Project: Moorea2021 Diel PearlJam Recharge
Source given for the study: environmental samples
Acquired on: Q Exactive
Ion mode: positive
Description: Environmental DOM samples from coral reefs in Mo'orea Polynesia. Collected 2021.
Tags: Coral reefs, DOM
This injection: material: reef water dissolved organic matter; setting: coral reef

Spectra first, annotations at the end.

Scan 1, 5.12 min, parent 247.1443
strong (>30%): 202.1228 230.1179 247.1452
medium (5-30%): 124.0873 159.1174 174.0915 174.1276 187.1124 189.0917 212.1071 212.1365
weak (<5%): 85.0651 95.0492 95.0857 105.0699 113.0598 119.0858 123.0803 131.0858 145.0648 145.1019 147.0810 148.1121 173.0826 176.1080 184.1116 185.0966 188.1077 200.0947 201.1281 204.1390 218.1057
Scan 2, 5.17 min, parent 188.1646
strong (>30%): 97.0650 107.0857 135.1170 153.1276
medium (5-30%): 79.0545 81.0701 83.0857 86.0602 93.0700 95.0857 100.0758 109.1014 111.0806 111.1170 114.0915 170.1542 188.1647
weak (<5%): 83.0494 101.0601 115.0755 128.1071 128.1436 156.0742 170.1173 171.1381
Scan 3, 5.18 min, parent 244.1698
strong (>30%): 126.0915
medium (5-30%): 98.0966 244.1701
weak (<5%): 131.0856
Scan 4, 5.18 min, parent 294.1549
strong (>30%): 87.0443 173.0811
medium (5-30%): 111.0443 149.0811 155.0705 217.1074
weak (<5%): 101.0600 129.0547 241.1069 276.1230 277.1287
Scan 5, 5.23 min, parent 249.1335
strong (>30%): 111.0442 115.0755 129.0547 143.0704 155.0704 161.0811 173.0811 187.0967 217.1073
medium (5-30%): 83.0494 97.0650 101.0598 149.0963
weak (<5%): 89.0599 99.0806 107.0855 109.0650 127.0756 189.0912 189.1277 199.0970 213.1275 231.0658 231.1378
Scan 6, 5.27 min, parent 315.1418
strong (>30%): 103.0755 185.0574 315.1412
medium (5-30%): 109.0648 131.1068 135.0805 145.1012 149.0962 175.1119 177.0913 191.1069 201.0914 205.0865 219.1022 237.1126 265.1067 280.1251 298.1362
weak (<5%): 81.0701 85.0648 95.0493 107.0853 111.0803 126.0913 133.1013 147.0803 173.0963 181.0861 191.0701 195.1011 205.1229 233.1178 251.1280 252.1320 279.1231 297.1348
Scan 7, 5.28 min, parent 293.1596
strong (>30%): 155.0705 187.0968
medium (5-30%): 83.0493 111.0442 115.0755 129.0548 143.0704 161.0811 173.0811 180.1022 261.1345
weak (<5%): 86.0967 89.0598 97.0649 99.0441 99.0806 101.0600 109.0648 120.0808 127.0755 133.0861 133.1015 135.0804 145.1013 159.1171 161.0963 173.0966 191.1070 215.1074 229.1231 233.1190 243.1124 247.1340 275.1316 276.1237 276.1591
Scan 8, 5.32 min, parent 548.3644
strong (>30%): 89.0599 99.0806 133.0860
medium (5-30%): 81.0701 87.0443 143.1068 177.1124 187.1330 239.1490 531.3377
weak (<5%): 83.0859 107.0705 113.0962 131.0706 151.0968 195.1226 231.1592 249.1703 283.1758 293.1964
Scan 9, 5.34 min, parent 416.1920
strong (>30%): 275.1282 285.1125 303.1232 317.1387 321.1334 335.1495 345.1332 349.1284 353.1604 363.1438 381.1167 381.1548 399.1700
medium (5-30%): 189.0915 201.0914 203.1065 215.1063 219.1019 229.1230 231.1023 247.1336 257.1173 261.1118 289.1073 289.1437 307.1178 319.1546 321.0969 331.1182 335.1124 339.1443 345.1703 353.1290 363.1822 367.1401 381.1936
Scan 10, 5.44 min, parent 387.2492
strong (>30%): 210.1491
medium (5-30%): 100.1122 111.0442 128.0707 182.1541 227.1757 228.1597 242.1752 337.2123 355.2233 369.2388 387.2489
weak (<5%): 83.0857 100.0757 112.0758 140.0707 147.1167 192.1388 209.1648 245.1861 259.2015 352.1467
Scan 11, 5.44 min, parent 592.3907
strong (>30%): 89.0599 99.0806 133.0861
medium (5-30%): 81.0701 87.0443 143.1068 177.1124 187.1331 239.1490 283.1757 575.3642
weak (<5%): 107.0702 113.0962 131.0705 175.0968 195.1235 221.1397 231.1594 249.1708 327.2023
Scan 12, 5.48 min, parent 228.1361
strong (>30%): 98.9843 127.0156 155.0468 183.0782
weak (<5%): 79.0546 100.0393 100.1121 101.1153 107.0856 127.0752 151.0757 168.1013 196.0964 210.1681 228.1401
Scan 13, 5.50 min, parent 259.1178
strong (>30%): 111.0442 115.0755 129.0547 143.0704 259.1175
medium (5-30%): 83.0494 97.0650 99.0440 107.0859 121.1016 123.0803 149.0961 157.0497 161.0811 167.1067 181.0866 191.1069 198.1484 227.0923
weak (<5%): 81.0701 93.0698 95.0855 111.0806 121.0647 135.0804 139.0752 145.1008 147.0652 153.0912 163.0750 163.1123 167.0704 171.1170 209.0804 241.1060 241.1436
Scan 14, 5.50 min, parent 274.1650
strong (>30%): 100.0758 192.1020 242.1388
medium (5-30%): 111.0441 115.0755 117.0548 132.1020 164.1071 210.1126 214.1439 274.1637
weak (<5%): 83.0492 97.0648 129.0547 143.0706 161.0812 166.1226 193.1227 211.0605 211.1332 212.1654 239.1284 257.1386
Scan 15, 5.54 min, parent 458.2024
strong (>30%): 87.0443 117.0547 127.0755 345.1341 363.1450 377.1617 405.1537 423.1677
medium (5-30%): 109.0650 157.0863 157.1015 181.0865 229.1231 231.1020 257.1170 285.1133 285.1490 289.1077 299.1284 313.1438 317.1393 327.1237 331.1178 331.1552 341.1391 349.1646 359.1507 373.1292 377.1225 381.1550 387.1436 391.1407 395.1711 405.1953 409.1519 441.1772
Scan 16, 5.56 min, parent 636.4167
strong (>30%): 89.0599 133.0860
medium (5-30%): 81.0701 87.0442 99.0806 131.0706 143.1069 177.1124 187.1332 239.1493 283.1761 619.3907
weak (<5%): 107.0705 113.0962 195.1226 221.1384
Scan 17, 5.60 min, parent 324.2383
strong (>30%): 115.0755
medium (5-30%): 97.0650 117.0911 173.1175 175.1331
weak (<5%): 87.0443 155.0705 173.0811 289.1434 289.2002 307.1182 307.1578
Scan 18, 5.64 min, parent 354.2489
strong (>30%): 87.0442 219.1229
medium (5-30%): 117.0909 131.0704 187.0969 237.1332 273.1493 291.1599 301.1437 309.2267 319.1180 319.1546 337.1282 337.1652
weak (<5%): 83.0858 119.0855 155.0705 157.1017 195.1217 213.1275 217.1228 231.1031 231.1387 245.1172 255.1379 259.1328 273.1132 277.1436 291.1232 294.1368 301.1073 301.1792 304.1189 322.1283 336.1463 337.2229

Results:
1 (247.1443): Fragments: 230.1179 C14H16NO2+, 202.1228 C13H16NO+. Composition C14H19N2O2+; not identified further. (p = 1.00)
2 (188.1646): Composition C10H22NO2+; not identified further.
3 (244.1698): Composition C16H22NO+; not identified further.
4 (294.1549): Main product ions: 173.0811 C8H13O4+, 87.0443 C4H7O2+. Ion C12H24NO7+, likely [M+NH4]+ of C12H20O7; structure open. Likely class: Carboxylic acids and derivatives. (p = 1.00).
Structure candidates for C12H20O7 [M+NH4]+, most likely first: 6-[2-(2-acetyloxyethoxy)ethoxy]-6-oxohexanoic acid, CC(=O)OCCOCCOC(=O)CCCCC(=O)O (in silico): 0.14 | none of these: 0.86
5 (249.1335): Fragments: 217.1073 C10H17O5+, 161.0811 C7H13O4+, 155.0704 C8H11O3+, 143.0704 C7H11O3+, 115.0755 C6H11O2+, 111.0442 C6H7O2+. Ion C11H21O6+, likely [M+H]+ of C11H20O6; structure open. (p = 0.99).
Structure candidates for C11H20O6 [M+H]+, most likely first: 6-O-[2-(2-hydroxyethoxy)ethyl] 1-O-methyl hexanedioate, COC(=O)CCCCC(=O)OCCOCCO (in silico): 0.13 | O=C(O)CCCCCC(=O)OCCOCCO (in silico): 0.04 | none of these: 0.83
6 (315.1418): Ion C13H24NaO7+, likely [M+Na]+ of C13H24O7; structure open. This ion alone may not settle the call.
7 (293.1596): Ion C13H25O7+, likely [M+H]+ of C13H24O7; structure open.
8 (548.3644): Fragment formulas: 531.3377 C24H51O12+, 177.1124 C8H17O4+, 133.0860 C6H13O3+, 99.0806 C6H11O+, 89.0599 C4H9O2+, 87.0443 C4H7O2+. Ion C24H54NO12+, likely [M+NH4]+ of C24H50O12; structure open. Likely class: Organooxygen compounds. (p = 0.99)
9 (416.1920): Ion C19H30NO9+, likely [M+NH4]+ of C19H26O9; structure open. (p = 0.95)
10 (387.2492): Ion C19H35N2O6+, likely [M+H]+ of C19H34N2O6; structure open.
11 (592.3907): Fragments: 133.0861 C6H13O3+, 99.0806 C6H11O+, 89.0599 C4H9O2+. Ion C26H58NO13+, likely [M+NH4]+ of C26H54O13; structure open. (p = 0.99)
12 (228.1361): Main product ions: 183.0782 C6H16O4P+, 155.0468 C4H12O4P+. Ion C8H23NO4P+, likely [M+NH4]+ of C8H19O4P; structure open. Likely class: Organic phosphoric acids and derivatives. (p = 0.96).
Structure candidates for C8H19O4P [M+NH4]+, most likely first: butyl diethyl phosphate, CCCCOP(=O)(OCC)OCC: 0.40 | diethyl 2-methylpropyl phosphate, CCOP(=O)(OCC)OCC(C)C: 0.03 | none of these: 0.57
13 (259.1178): Peaks explained: 129.0547 C6H9O3+, 115.0755 C6H11O2+, 111.0442 C6H7O2+. Composition C12H19O6+; not identified further. (p = 0.99)
14 (274.1650): Composition C13H24NO5+; not identified further.
15 (458.2024): Main product ions: 405.1537 C21H25O8+, 363.1450 C19H23O7+, 345.1341 C19H21O6+, 127.0755 C7H11O2+, 117.0547 C5H9O3+, 87.0443 C4H7O2+. Ion C21H32NO10+, likely [M+NH4]+ of C21H28O10; structure open. (p = 0.95)
16 (636.4167): Assigned ions: 619.3907 C28H59O14+, 177.1124 C8H17O4+, 133.0860 C6H13O3+, 99.0806 C6H11O+, 89.0599 C4H9O2+, 87.0442 C4H7O2+. Ion C28H62NO14+, likely [M+NH4]+ of C28H58O14; structure open. (p = 0.99)
17 (324.2383): Ion C15H34NO6+, likely [M+NH4]+ of C15H30O6; structure open.
18 (354.2489): Ion C16H36NO7+, likely [M+NH4]+ of C16H32O7; structure open.
